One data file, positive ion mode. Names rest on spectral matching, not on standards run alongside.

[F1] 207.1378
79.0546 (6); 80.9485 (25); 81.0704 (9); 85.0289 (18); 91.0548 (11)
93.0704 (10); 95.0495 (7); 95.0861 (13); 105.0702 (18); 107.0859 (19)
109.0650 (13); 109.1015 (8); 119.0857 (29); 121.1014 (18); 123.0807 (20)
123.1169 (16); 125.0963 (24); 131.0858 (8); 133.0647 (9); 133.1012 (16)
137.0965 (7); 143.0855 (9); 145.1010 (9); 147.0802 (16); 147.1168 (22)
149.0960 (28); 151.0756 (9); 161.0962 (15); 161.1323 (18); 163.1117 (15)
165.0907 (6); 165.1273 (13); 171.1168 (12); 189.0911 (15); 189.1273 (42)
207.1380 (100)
Ion formula C13H19O2+; adduct and structure open. RT = 14.8 min.
Peak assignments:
m/z 79.0546 C6H7+
m/z 81.0704 C6H9+
m/z 85.0289 C4H5O2+
m/z 91.0548 C7H7+
m/z 93.0704 C7H9+
m/z 95.0495 C6H7O+
m/z 95.0861 C7H11+
m/z 105.0702 C8H9+
m/z 107.0859 C8H11+
m/z 109.0650 C7H9O+ (loss of C6H10O)
m/z 109.1015 C8H13+ (loss of C5H6O2)
m/z 119.0857 C9H11+ (loss of C4H8O2)
m/z 123.1169 C9H15+ (loss of C4H4O2)
m/z 125.0963 C8H13O+ (loss of C5H6O)
m/z 131.0858 C10H11+ (loss of C3H8O2)
m/z 133.0647 C9H9O+ (loss of C4H10O)
m/z 143.0855 C11H11+ (loss of C2H8O2)
m/z 145.1010 C11H13+ (loss of C2H6O2)
m/z 147.0802 C10H11O+ (loss of C3H8O)
m/z 147.1168 C11H15+ (loss of C2H4O2)
m/z 151.0756 C9H11O2+ (loss of C4H8)
m/z 161.0962 C11H13O+ (loss of C2H6O)
m/z 161.1323 C12H17+ (loss of CH2O2)
m/z 163.1117 C11H15O+ (loss of C2H4O)
m/z 165.0907 C10H13O2+ (loss of C3H6)
m/z 165.1273 C11H17O+ (loss of C2H2O)
m/z 171.1168 C13H15+ (loss of 2 H2O)
m/z 189.1273 C13H17O+ (loss of H2O)
m/z 207.1380 precursor

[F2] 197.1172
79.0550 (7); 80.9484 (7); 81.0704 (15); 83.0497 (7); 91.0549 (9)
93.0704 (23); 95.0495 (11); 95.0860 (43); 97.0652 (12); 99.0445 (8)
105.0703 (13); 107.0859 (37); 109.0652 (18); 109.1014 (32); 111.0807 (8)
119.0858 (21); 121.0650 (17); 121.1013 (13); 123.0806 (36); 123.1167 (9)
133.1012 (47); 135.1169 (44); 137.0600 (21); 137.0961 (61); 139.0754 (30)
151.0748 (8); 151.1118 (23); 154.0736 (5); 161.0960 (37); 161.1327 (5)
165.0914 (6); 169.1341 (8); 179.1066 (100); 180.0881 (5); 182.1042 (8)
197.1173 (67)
Level 3: C11H16O3 | [M+H]+ | Loliolide or isomer | CC1(C)CC(O)CC2(C)OC(=O)C=C12. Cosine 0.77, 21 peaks. RT = 14.8 min.
Peak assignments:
m/z 79.0550 C6H7+
m/z 81.0704 C6H9+
m/z 83.0497 C5H7O+
m/z 91.0549 C7H7+
m/z 93.0704 C7H9+
m/z 95.0495 C6H7O+
m/z 95.0860 C7H11+
m/z 99.0445 C5H7O2+ (loss of C6H10O)
m/z 105.0703 C8H9+ (loss of C3H8O3)
m/z 107.0859 C8H11+ (loss of C3H6O3)
m/z 109.0652 C7H9O+ (loss of C4H8O2)
m/z 109.1014 C8H13+ (loss of C3H4O3)
m/z 119.0858 C9H11+ (loss of C2H6O3)
m/z 121.0650 C8H9O+ (loss of C3H8O2)
m/z 123.1167 C9H15+ (loss of C2H2O3)
m/z 137.0600 C8H9O2+ (loss of C3H8O)
m/z 151.0748 C9H11O2+ (loss of C2H6O)
m/z 151.1118 C10H15O+ (loss of CH2O2)
m/z 161.0960 C11H13O+ (loss of 2 H2O)
m/z 179.1066 C11H15O2+ (loss of H2O)
m/z 197.1173 precursor

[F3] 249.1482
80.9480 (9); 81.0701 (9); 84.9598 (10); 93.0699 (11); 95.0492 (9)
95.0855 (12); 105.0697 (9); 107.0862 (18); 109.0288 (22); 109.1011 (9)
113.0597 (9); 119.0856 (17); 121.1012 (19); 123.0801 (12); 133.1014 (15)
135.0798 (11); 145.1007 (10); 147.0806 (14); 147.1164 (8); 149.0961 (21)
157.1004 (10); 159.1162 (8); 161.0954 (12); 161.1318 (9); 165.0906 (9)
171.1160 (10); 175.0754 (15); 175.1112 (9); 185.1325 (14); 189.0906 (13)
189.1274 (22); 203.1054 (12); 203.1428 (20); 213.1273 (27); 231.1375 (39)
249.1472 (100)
Tentative: parthenolide (C15H20O3, [M+H]+), C=C1C(=O)OC2C1CCC(C)=CCCC1(C)OC21, or a close isomer. Ambiguous: Terrecyclic Acid (C=C1C(=O)CC2C3CCC(C(=O)O)C12CC3(C)C) fits too. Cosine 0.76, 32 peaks. RT = 14.8 min.
Peak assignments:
m/z 81.0701 C6H9+
m/z 93.0699 C7H9+
m/z 95.0855 C7H11+
m/z 105.0697 C8H9+
m/z 107.0862 C8H11+
m/z 109.1011 C8H13+
m/z 119.0856 C9H11+
m/z 145.1007 C11H13+
m/z 147.0806 C10H11O+
m/z 147.1164 C11H15+
m/z 175.0754 C11H11O2+ (loss of C4H10O)
m/z 175.1112 C12H15O+ (loss of C3H6O2)
m/z 185.1325 C14H17+ (loss of CH2O2 + H2O)
m/z 189.0906 C12H13O2+ (loss of C3H8O)
m/z 189.1274 C13H17O+ (loss of C2H4O2)
m/z 203.1428 C14H19O+ (loss of CH2O2)
m/z 213.1273 C15H17O+ (loss of 2 H2O)
m/z 231.1375 C15H19O2+ (loss of H2O)
m/z 249.1472 precursor

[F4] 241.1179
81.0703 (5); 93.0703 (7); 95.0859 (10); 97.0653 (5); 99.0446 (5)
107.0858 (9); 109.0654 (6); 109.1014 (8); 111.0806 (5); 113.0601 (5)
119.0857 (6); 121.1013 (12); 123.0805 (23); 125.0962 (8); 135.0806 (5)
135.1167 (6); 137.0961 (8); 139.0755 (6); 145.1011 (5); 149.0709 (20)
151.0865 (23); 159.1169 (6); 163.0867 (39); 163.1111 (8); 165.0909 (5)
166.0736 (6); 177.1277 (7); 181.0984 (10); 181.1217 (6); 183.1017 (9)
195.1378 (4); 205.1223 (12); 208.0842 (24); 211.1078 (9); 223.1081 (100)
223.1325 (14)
Ion C11H17N2O4+, likely [M+H]+ of C11H16N2O4; structure open. RT = 14.9 min.
Peak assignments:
m/z 81.0703 C6H9+
m/z 93.0703 C7H9+
m/z 95.0859 C7H11+
m/z 97.0653 C6H9O+
m/z 99.0446 C5H7O2+
m/z 107.0858 C8H11+
m/z 109.0654 C7H9O+
m/z 109.1014 C8H13+
m/z 111.0806 C7H11O+
m/z 113.0601 C6H9O2+
m/z 119.0857 C9H11+
m/z 125.0962 C8H13O+
m/z 139.0755 C8H11O2+
m/z 149.0709 C8H9N2O+ (loss of C3H8O3)
m/z 151.0865 C8H11N2O+ (loss of C3H6O3)
m/z 163.0867 C9H11N2O+ (loss of C2H6O3)
m/z 181.0984 C9H13N2O2+ (loss of C2H4O2)
m/z 183.1017 C10H15O3+ (loss of CH2N2O)
m/z 208.0842 C10H12N2O3+•
m/z 211.1078 C10H15N2O3+ (loss of CH2O)
m/z 223.1081 C11H15N2O3+ (loss of H2O)

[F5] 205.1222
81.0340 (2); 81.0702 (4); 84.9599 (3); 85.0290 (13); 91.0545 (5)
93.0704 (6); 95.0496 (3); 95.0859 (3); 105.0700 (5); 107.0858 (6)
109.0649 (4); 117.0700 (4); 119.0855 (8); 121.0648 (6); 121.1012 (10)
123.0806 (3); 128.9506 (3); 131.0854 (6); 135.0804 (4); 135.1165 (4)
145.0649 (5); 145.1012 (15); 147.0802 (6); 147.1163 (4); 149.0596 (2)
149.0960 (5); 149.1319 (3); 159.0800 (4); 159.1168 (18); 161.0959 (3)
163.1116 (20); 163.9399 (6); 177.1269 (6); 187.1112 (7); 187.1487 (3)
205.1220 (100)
Ion formula C13H17O2+; adduct and structure open. RT = 14.9 min.
Peak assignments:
m/z 81.0340 C5H5O+
m/z 81.0702 C6H9+
m/z 85.0290 C4H5O2+
m/z 91.0545 C7H7+
m/z 93.0704 C7H9+
m/z 95.0496 C6H7O+
m/z 95.0859 C7H11+
m/z 105.0700 C8H9+
m/z 107.0858 C8H11+ (loss of C5H6O2)
m/z 109.0649 C7H9O+ (loss of C6H8O)
m/z 117.0700 C9H9+ (loss of C4H8O2)
m/z 119.0855 C9H11+ (loss of C4H6O2)
m/z 121.0648 C8H9O+ (loss of C5H8O)
m/z 131.0854 C10H11+ (loss of C3H6O2)
m/z 145.0649 C10H9O+ (loss of C3H8O)
m/z 145.1012 C11H13+ (loss of C2H4O2)
m/z 147.0802 C10H11O+ (loss of C3H6O)
m/z 147.1163 C11H15+ (loss of C2H2O2)
m/z 149.0596 C9H9O2+ (loss of C4H8)
m/z 149.1319 C11H17+ (loss of C2O2)
m/z 159.0800 C11H11O+ (loss of C2H6O)
m/z 159.1168 C12H15+ (loss of CH2O2)
m/z 161.0959 C11H13O+ (loss of C2H4O)
m/z 163.1116 C11H15O+ (loss of C2H2O)
m/z 177.1269 C12H17O+ (loss of CO)
m/z 187.1112 C13H15O+ (loss of H2O)
m/z 205.1220 precursor

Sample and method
Source given for the study: environmental samples
MS platform: Q Exactive
This injection: extract: PPL solid-phase extraction; material: seawater dissolved organic matter
Project: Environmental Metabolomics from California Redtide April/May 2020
